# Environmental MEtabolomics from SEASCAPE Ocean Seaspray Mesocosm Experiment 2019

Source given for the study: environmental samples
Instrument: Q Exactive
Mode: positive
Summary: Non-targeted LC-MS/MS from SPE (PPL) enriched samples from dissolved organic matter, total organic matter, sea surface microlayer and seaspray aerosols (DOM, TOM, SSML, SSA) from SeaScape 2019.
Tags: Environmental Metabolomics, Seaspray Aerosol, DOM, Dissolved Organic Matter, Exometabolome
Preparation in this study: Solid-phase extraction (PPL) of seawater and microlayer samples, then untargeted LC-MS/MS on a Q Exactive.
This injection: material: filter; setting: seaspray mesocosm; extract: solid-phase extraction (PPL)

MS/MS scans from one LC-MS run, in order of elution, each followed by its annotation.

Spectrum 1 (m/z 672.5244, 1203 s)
59.0489[100] [C3H7O+]
173.1534[19] [C10H21O2+]
117.0908[18] [C6H13O2+]
115.1115[12] [C7H15O+]
57.0697[7] [C4H9+]
60.0521[4]
101.0949[4] [C6H13O+]
149.0224[3]
77.0589[3]
Ion C34H74NO11+, likely [M+NH4]+ of C34H70O11; structure open. (p = 0.97).
Structure candidates for C34H70O11 [M+NH4]+, most likely first: CCCCOC(C)COC(C)COC(C)COC(C)COC(C)COC(C)COC(C)COC(C)COC(C)COC(C)CO 20%; CCCCOCC(C)OCC(C)OCC(C)OCC(C)OCC(C)OCC(C)OCC(C)OCC(C)OCC(C)OCC(C)O (in silico) 18%; something else 62%

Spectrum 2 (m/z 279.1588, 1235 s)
149.0230[100] [C8H5O3+ (C8H18O lost)]
219.0567[51]
193.0500[34] [C10H9O4+ (C6H14 lost)]
250.1344[19]
223.1476[16]
223.1680[16] [C14H23O2+ (C2O2 lost)]
95.0849[15] [C7H11+ (C9H12O4 lost)]
121.1005[15] [C9H13+ (C7H10O4 lost)]
195.1166[15] [C15H15+ (CH8O4 lost)]
209.1315[14]
107.0850[14] [C8H11+ (C8H12O4 lost)]
237.1629[13]
194.1533[12]
204.0434[12]
153.0909[11] [C9H13O2+ (C7H10O2 lost)]
223.1109[11]
109.1011[11] [C8H13+ (C8H10O4 lost)]
83.0851[11] [C6H11+ (C10H12O4 lost)]
133.1004[11] [C10H13+ (C6H10O4 lost)]
195.1560[11]
235.1461[10]
156.0107[9]
111.1162[8] [C8H15+ (C8H8O4 lost)]
264.1516[8]
187.1477[8] [C14H19+ (C2H4O4 lost)]
251.1451[8]
135.1164[8] [C10H15+ (C6H8O4 lost)]
69.0696[7] [C5H9+]
Composition C16H23O4+; not identified further. Class: Benzene and substituted derivatives. (p = 1.00).
Structure candidates for C16H22O4 [M+H]+, most likely first: Octyl hydrogen phthalate, CCCCCCCCOC(=O)c1ccccc1C(=O)O 7%; 2-Methyl butyl propyl phthalate, CCCOC(=O)c1ccccc1C(=O)OCC(C)CC 5%; MEHP, CCCCC(CC)COC(=O)c1ccccc1C(=O)O 4%; 2-(5-methylheptoxycarbonyl)benzoic acid, CCC(C)CCCCOC(=O)c1ccccc1C(=O)O 3%; something else 81%

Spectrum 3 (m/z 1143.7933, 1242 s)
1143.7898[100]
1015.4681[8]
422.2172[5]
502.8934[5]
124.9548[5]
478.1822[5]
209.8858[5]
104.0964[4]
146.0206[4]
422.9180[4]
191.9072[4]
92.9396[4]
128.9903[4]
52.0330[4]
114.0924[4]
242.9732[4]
Not annotated.

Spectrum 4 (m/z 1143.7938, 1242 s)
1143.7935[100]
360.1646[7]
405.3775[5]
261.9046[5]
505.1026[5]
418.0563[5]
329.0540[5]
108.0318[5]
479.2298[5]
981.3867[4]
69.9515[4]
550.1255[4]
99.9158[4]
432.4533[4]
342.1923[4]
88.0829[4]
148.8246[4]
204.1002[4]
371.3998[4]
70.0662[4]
Unknown.

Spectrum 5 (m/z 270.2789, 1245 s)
270.2789[100] [C17H36NO+ (precursor)]
158.1538[78] [C9H20NO+ (C8H16 lost)]
71.0853[17] [C5H11+ (C12H25NO lost)]
57.0696[7] [C4H9+]
159.1573[5]
Ion C17H36NO+, likely [M+H]+ of C17H35NO; structure open. (p = 0.96).
Structure candidates for C17H35NO [M+H]+, most likely first: N,N-bis(2-ethylhexyl)formamide, CCCCC(CC)CN(C=O)CC(CC)CCCC 28%; N,N-dioctylformamide, CCCCCCCCN(C=O)CCCCCCCC 6%; N-octylnonanamide, CCCCCCCCNC(=O)CCCCCCCC 4%; something else 62%

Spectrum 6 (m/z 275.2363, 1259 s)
275.2367[100] [C19H31O+ (precursor)]
257.2260[6] [C19H29+ (H2O lost)]
95.0854[3] [C7H11+ (C12H20O lost)]
109.1009[3] [C8H13+ (C11H18O lost)]
135.1165[2] [C10H15+ (C9H16O lost)]
201.1638[2] [C15H21+ (C4H10O lost)]
121.1008[2] [C9H13+ (C10H18O lost)]
147.1166[2] [C11H15+ (C8H16O lost)]
137.1323[2] [C10H17+ (C9H14O lost)]
123.1161[2] [C9H15+ (C10H16O lost)]
161.1321[2] [C12H17+ (C7H14O lost)]
165.1265[2] [C11H17O+ (C8H14 lost)]
187.1475[2] [C14H19+ (C5H12O lost)]
173.1322[1] [C13H17+ (C6H14O lost)]
163.1466[1]
149.1311[1]
107.0846[1] [C8H11+ (C11H20O lost)]
145.1000[1] [C11H13+ (C8H18O lost)]
123.0789[1]
133.1002[1] [C10H13+ (C9H18O lost)]
175.1468[1] [C13H19+ (C6H12O lost)]
179.1411[1]
203.1773[1]
81.0689[1] [C6H9+ (C13H22O lost)]
193.1576[1] [C13H21O+ (C6H10 lost)]
159.1151[1]
205.1574[1] [C14H21O+ (C5H10 lost)]
151.1469[1] [C11H19+ (C8H12O lost)]
Composition C19H31O+; not identified further. (p = 1.00)

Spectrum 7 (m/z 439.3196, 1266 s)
353.2469[100] [C24H33O2+ (C5H10O lost)]
354.2503[24]
297.1845[12] [C20H25O2+ (C9H18O lost)]
57.0696[9] [C4H9+]
243.1377[4] [C16H19O2+ (C13H24O lost)]
109.1008[4]
195.1377[3]
326.1870[3]
439.3220[3] [C29H43O3+ (precursor)]
Composition C29H43O3+; not identified further. (p = 0.97)

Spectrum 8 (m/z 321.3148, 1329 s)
321.3141[100] [C22H41O+ (precursor)]
97.1008[57] [C7H13+]
83.0852[51] [C6H11+]
95.0852[50] [C7H11+]
69.0696[39] [C5H9+]
109.1009[37] [C8H13+]
303.3040[33] [C22H39+ (H2O lost)]
81.0695[32] [C6H9+]
135.1166[27] [C10H15+ (C12H26O lost)]
111.1165[27] [C8H15+]
123.1165[23] [C9H15+ (C13H26O lost)]
121.1009[21] [C9H13+]
149.1322[20] [C11H17+ (C11H24O lost)]
111.0801[13] [C7H11O+]
137.1323[12] [C10H17+ (C12H24O lost)]
97.0644[11] [C6H9O+]
107.0852[11] [C8H11+]
71.0852[11] [C5H11+]
67.0540[10] [C5H7+]
57.0696[9] [C4H9+]
93.0695[8] [C7H9+]
163.1478[8] [C12H19+ (C10H22O lost)]
85.1009[8] [C6H13+]
125.1322[7] [C9H17+ (C13H24O lost)]
55.0540[6] [C4H7+]
125.0955[6] [C8H13O+ (C14H28 lost)]
151.1473[6] [C11H19+ (C11H22O lost)]
177.1636[5] [C13H21+ (C9H20O lost)]
Composition C22H41O+; not identified further. Class: Fatty Acyls. (p = 1.00)

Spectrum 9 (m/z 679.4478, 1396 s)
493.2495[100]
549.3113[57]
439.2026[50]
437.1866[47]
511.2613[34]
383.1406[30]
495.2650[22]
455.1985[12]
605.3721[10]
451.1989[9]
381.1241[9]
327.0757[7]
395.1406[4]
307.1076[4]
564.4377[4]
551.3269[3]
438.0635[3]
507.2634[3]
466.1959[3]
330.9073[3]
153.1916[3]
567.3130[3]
No confident match or formula.

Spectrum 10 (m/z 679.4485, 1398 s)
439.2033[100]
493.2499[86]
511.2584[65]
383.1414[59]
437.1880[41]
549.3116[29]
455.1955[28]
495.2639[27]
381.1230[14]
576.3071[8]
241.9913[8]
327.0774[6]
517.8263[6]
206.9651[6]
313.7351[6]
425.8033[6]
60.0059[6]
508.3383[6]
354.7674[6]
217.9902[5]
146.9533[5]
Unassigned.

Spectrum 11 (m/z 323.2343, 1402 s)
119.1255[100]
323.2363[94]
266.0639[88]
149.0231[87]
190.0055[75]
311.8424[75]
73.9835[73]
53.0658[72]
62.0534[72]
No confident match or formula.

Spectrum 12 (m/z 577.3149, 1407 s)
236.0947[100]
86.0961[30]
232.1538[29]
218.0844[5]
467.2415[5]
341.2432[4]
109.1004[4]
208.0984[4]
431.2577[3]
Unassigned.

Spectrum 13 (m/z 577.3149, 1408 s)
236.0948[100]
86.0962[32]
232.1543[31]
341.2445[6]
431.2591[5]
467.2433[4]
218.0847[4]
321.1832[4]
No annotation.

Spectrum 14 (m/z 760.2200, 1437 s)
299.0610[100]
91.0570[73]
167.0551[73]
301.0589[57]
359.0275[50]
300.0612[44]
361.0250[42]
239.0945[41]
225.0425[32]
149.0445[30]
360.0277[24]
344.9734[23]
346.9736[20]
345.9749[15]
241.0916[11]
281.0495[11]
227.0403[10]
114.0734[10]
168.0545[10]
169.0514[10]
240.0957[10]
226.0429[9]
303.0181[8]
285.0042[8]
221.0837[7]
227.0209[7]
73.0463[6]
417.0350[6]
No annotation.

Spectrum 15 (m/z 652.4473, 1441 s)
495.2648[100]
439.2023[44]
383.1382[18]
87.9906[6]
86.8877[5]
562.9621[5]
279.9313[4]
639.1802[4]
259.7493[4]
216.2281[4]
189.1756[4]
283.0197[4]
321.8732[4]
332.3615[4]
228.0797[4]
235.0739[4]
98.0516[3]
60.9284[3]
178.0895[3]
Unassigned.

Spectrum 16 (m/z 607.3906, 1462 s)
397.1558[100] [C23H26O4P+]
467.2337[76] [C28H36O4P+ (C10H20 lost)]
327.0776[62] [C18H16O4P+]
537.3120[24] [C33H46O4P+ (C5H10 lost)]
71.0852[10] [C5H11+]
251.0465[9] [C12H12O4P+]
321.1253[5] [C17H22O4P+]
398.1590[3]
Ion C38H56O4P+, likely [M+H]+ of C38H55O4P; structure open. Class: Organic phosphoric acids and derivatives. (p = 0.96).
Structure candidates for C38H55O4P [M+H]+, most likely first: CCC(C)(C)c1ccc(OP(=O)(Oc2ccccc2)Oc2ccc(C(C)(C)CC)cc2C(C)(C)CC)c(C(C)(C)CC)c1 (in silico) 11%; CCC(C)(C)c1ccc(OP(=O)(Oc2ccc(C(C)(C)CC)cc2)Oc2ccc(C(C)(C)CC)cc2C(C)(C)CC)cc1 (in silico) 5%; something else 84%

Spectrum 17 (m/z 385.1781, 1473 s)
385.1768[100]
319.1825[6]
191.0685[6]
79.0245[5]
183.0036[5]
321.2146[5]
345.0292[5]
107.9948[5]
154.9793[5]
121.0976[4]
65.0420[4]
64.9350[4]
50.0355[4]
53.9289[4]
Unknown.

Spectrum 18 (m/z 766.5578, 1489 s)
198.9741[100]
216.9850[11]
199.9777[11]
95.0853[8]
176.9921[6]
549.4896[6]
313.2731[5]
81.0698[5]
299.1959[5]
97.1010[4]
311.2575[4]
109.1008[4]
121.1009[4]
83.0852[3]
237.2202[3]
Not annotated.

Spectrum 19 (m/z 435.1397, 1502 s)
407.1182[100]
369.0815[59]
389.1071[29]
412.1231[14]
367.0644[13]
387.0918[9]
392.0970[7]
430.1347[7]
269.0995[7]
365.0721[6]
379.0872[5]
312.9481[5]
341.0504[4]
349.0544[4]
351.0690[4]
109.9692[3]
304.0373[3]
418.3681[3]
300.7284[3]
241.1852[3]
Unknown.

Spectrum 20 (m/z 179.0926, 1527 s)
137.0819[100] [C6H9N4+ (C2H2O lost)]
95.0600[13] [C5H7N2+ (C3H4N2O lost)]
179.0919[10] [C8H11N4O+ (precursor)]
Composition C8H11N4O+; not identified further. (p = 1.00)

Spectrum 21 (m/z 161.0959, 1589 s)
161.0958[100] [C11H13O+ (precursor)]
133.1008[13] [C10H13+ (CO lost)]
105.0695[10] [C8H9+ (C3H4O lost)]
133.0642[8] [C9H9O+ (C2H4 lost)]
143.0844[5] [C11H11+ (H2O lost)]
146.0717[5] [C10H10O+•]
119.0843[4] [C9H11+ (C2H2O lost)]
120.0547[3]
121.0635[3]
117.0694[2] [C9H9+ (C2H4O lost)]
141.1189[2]
114.0892[2]
149.1931[1]
125.0473[1]
67.9885[1]
66.9248[1]
Composition C11H13O+; not identified further. (p = 1.00)

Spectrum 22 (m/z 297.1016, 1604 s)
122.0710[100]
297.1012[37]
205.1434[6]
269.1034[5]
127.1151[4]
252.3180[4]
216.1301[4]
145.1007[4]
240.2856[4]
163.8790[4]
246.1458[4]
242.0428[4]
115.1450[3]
No confident match or formula.

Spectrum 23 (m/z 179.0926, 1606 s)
137.0820[100] [C6H9N4+ (C2H2O lost)]
95.0602[13] [C5H7N2+ (C3H4N2O lost)]
179.0924[7] [C8H11N4O+ (precursor)]
133.1012[5]
161.0959[4]
161.0822[3]
Composition C8H11N4O+; not identified further. (p = 1.00)
